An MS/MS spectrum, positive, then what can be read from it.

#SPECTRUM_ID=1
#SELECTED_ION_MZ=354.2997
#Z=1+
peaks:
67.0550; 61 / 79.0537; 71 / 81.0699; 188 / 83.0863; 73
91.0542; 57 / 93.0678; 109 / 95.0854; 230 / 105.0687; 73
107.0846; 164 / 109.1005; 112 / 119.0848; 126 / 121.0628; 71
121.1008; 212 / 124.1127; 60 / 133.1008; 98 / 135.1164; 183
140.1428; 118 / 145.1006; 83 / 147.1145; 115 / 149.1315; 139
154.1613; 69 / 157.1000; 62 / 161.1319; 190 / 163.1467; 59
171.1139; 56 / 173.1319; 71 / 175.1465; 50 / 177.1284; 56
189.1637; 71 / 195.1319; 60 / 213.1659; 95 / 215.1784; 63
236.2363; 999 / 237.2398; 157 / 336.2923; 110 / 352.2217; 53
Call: C21H40NO3+; most likely C21H39NO3 as [M+H]+. No structure assigned. tR 281 s.
Peak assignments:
- 67.0550: C5H7+
- 79.0537: C6H7+
- 81.0699: C6H9+
- 91.0542: C7H7+
- 95.0854: C7H11+
- 105.0687: C8H9+
- 107.0846: C8H11+
- 109.1005: C8H13+
- 119.0848: C9H11+
- 121.1008: C9H13+
- 133.1008: C10H13+
- 135.1164: C10H15+
- 140.1428: C9H18N+
- 145.1006: C11H13+
- 149.1315: C11H17+
- 157.1000: C12H13+
- 161.1319: C12H17+
- 163.1467: C12H19+
- 173.1319: C13H17+
- 175.1465: C13H19+
- 189.1637: C14H21+
- 236.2363: C16H30N+

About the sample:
Species: Homo sapiens
Instrument: maXis
Method: positive polarity, maXis Q-TOF
Material: homogenized human fecal material
Project: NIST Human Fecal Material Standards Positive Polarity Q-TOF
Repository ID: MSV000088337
